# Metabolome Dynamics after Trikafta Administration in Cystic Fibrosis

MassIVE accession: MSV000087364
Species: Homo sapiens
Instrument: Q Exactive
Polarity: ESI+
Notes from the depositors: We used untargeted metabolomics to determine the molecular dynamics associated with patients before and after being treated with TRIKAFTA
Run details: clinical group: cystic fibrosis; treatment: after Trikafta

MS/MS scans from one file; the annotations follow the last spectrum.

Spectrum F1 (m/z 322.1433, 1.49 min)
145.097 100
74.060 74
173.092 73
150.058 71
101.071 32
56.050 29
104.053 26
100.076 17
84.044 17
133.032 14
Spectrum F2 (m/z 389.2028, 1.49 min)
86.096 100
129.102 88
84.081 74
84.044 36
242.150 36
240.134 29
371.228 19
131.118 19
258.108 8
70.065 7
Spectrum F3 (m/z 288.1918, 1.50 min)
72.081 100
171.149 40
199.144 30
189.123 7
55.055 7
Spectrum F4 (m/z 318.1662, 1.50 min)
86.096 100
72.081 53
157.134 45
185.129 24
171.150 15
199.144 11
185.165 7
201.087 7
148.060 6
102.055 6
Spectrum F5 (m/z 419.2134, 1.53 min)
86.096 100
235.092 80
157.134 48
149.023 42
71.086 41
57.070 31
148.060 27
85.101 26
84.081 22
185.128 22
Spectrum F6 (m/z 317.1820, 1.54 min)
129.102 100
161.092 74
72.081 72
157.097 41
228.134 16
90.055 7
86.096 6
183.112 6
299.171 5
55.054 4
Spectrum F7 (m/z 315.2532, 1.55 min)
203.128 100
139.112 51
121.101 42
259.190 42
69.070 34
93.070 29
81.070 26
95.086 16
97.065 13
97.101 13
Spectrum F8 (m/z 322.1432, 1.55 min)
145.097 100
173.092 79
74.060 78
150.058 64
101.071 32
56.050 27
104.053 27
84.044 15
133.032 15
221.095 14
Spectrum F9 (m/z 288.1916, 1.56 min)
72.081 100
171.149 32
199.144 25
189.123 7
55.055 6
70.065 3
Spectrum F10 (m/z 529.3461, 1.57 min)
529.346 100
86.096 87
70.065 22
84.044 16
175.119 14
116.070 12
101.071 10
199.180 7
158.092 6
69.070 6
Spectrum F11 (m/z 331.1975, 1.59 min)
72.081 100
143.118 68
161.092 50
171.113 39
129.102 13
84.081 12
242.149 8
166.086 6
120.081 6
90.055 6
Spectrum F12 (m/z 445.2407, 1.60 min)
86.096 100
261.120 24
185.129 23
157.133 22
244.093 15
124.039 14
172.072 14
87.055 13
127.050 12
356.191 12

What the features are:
F1 (322.1433): C12H24N3O5S+; most likely C12H23N3O5S as [M+H]+. No structure assigned. Estimated probability 1.00.
Peak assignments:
  m/z 56.050 C3H6N+
  m/z 74.060 C3H8NO+
  m/z 84.044 C4H6NO+
  m/z 100.076 C5H10NO+
  m/z 101.071 C4H9N2O+
  m/z 104.053 C4H10NS+
  m/z 133.032 C5H9O2S+
  m/z 145.097 C6H13N2O2+
  m/z 150.058 C5H12NO2S+
  m/z 173.092 C7H13N2O3+
Chance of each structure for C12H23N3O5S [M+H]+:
  Thr-Ala-Met, CSCCC(NC(=O)C(C)NC(=O)C(N)C(C)O)C(=O)O, p=0.49
  other, p=0.51
F2 (389.2028): C16H29N4O7+; most likely C16H28N4O7 as [M+H]+. No structure assigned. Estimated probability 0.94.
Peak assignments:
  m/z 70.065 C4H8N+
  m/z 84.044 C4H6NO+
  m/z 84.081 C5H10N+
  m/z 86.096 C5H12N+
  m/z 129.102 C6H13N2O+
  m/z 131.118 C6H15N2O+
  m/z 240.134 C11H18N3O3+
  m/z 242.150 C11H20N3O3+
  m/z 258.108 C10H16N3O5+
Chance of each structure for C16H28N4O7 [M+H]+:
  Ile-Gln-Glu, CCC(C)C(N)C(=O)NC(CCC(N)=O)C(=O)NC(CCC(=O)O)C(=O)O, p=0.06
  Leu-Gln-Glu, CC(C)CC(N)C(=O)NC(CCC(N)=O)C(=O)NC(CCC(=O)O)C(=O)O, p=0.04
  Ile-Glu-Gln, CCC(C)C(N)C(=O)NC(CCC(=O)O)C(=O)NC(CCC(N)=O)C(=O)O, p=0.03
  other, p=0.87
F3 (288.1918): C13H26N3O4+; most likely C13H25N3O4 as [M+H]+. No structure assigned. Likely class: Polypeptides.
Peak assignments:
  m/z 55.055 C4H7+
  m/z 72.081 C4H10N+
  m/z 171.149 C9H19N2O+
  m/z 189.123 C8H17N2O3+ loss of C5H9NO
  m/z 199.144 C10H19N2O2+ loss of C3H7NO2
Chance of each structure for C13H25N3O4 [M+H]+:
  Val-Val-Ala, CC(NC(=O)C(NC(=O)C(N)C(C)C)C(C)C)C(=O)O, p=0.27
  Val-Ala-Val, CC(NC(=O)C(N)C(C)C)C(=O)NC(C(=O)O)C(C)C, p=0.07
  other, p=0.66
F4 (318.1662): C13H24N3O6+; most likely C13H23N3O6 as [M+H]+. No structure assigned.
Peak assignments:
  m/z 72.081 C4H10N+
  m/z 86.096 C5H12N+
  m/z 102.055 C4H8NO2+
  m/z 148.060 C5H10NO4+
  m/z 157.134 C8H17N2O+
  m/z 171.150 C9H19N2O+
  m/z 185.129 C9H17N2O2+
  m/z 185.165 C10H21N2O+
  m/z 199.144 C10H19N2O2+
  m/z 201.087 C8H13N2O4+
Chance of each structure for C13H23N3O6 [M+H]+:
  Ala-Val-Glu, CC(N)C(=O)NC(C(=O)NC(CCC(=O)O)C(=O)O)C(C)C, p=0.09
  Val-Ala-Glu, CC(NC(=O)C(N)C(C)C)C(=O)NC(CCC(=O)O)C(=O)O, p=0.07
  Gly-Ile-Glu, CCC(C)C(NC(=O)CN)C(=O)NC(CCC(=O)O)C(=O)O, p=0.03
  other, p=0.81
F5 (419.2134): C17H31N4O8+; most likely C17H30N4O8 as [M+H]+. No structure assigned. Estimated probability 0.99.
Peak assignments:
  m/z 57.070 C4H9+
  m/z 71.086 C5H11+
  m/z 84.081 C5H10N+
  m/z 85.101 C6H13+
  m/z 86.096 C5H12N+
  m/z 148.060 C5H10NO4+
  m/z 149.023 C8H5O3+
  m/z 157.134 C8H17N2O+
  m/z 185.128 C9H17N2O2+
  m/z 235.092 C8H15N2O6+
Chance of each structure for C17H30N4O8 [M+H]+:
  CCC(C)C(NC(=O)C(C)N)C(=O)NC(CO)C(=O)NC(CCC(=O)O)C(=O)O (in silico), p=0.12
  other, p=0.88
F6 (317.1820): C13H25N4O5+; most likely C13H24N4O5 as [M+H]+. No structure assigned. Likely class: Polypeptides. Estimated probability 1.00.
Peak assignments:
  m/z 72.081 C4H10N+
  m/z 86.096 C5H12N+
  m/z 90.055 C3H8NO2+
  m/z 129.102 C6H13N2O+
  m/z 157.097 C7H13N2O2+
  m/z 161.092 C6H13N2O3+
  m/z 183.112 C9H15N2O2+
  m/z 228.134 C10H18N3O3+ loss of C3H7NO2
  m/z 299.171 C13H23N4O4+ loss of H2O
Chance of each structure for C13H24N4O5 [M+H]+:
  CC(NC(=O)C(C)NC(=O)C(NC(=O)CN)C(C)C)C(=O)O (in silico), p=0.18
  other, p=0.82
F7 (315.2532): Dibutyl sebacate, C18H34O4, [M+H]+, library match (level 2). SMILES CCCCOC(=O)CCCCCCCCC(=O)OCCCC.
Peak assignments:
  m/z 69.070 C5H9+
  m/z 81.070 C6H9+
  m/z 93.070 C7H9+
  m/z 95.086 C7H11+
  m/z 97.065 C6H9O+
  m/z 97.101 C7H13+
  m/z 121.101 C9H13+
  m/z 139.112 C9H15O+
  m/z 203.128 C10H19O4+
  m/z 259.190 C14H27O4+ loss of C4H8
F8 (322.1432): C12H24N3O5S+; most likely C12H23N3O5S as [M+H]+. No structure assigned.
Peak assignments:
  m/z 56.050 C3H6N+
  m/z 74.060 C3H8NO+
  m/z 84.044 C4H6NO+
  m/z 101.071 C4H9N2O+
  m/z 104.053 C4H10NS+
  m/z 133.032 C5H9O2S+
  m/z 145.097 C6H13N2O2+
  m/z 150.058 C5H12NO2S+
  m/z 173.092 C7H13N2O3+
  m/z 221.095 C8H17N2O3S+
Chance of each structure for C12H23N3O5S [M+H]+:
  Thr-Ala-Met, CSCCC(NC(=O)C(C)NC(=O)C(N)C(C)O)C(=O)O, p=0.49
  other, p=0.51
F9 (288.1916): C13H26N3O4+; most likely C13H25N3O4 as [M+H]+. No structure assigned.
Peak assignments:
  m/z 55.055 C4H7+
  m/z 72.081 C4H10N+
  m/z 171.149 C9H19N2O+
  m/z 189.123 C8H17N2O3+ loss of C5H9NO
  m/z 199.144 C10H19N2O2+ loss of C3H7NO2
Chance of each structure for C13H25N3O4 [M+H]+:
  Val-Val-Ala, CC(NC(=O)C(NC(=O)C(N)C(C)C)C(C)C)C(=O)O, p=0.27
  Val-Ala-Val, CC(NC(=O)C(N)C(C)C)C(=O)NC(C(=O)O)C(C)C, p=0.07
  other, p=0.66
F10 (529.3461): C23H45N8O6+; most likely C23H44N8O6 as [M+H]+. No structure assigned. Estimated probability 0.95.
Peak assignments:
  m/z 69.070 C5H9+
  m/z 70.065 C4H8N+
  m/z 84.044 C4H6NO+
  m/z 86.096 C5H12N+
  m/z 101.071 C4H9N2O+
  m/z 116.070 C5H10NO2+
  m/z 158.092 C6H12N3O2+
  m/z 175.119 C6H15N4O2+
  m/z 199.180 C11H23N2O+
  m/z 529.346 C23H45N8O6+ (precursor)
F11 (331.1975): C14H27N4O5+; most likely C14H26N4O5 as [M+H]+. No structure assigned. Estimated probability 0.99.
Peak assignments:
  m/z 72.081 C4H10N+
  m/z 84.081 C5H10N+
  m/z 90.055 C3H8NO2+
  m/z 120.081 C8H10N+
  m/z 129.102 C6H13N2O+
  m/z 143.118 C7H15N2O+
  m/z 161.092 C6H13N2O3+
  m/z 166.086 C9H12NO2+
  m/z 171.113 C8H15N2O2+
  m/z 242.149 C11H20N3O3+ loss of C3H7NO2
Chance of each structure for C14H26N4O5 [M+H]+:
  CC(N)C(=O)NC(C(=O)NC(C)C(=O)NC(C)C(=O)O)C(C)C (in silico), p=0.20
  CC(NC(=O)C(C)NC(=O)C(C)NC(=O)C(N)C(C)C)C(=O)O (in silico), p=0.03
  other, p=0.77
F12 (445.2407): C18H33N6O7+; most likely C18H32N6O7 as [M+H]+. No structure assigned. Likely class: Polypeptides.
Peak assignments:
  m/z 86.096 C5H12N+
  m/z 87.055 C3H7N2O+
  m/z 124.039 C6H6NO2+
  m/z 127.050 C5H7N2O2+
  m/z 157.133 C8H17N2O+
  m/z 172.072 C6H10N3O3+
  m/z 185.129 C9H17N2O2+
  m/z 244.093 C9H14N3O5+
  m/z 261.120 C9H17N4O5+
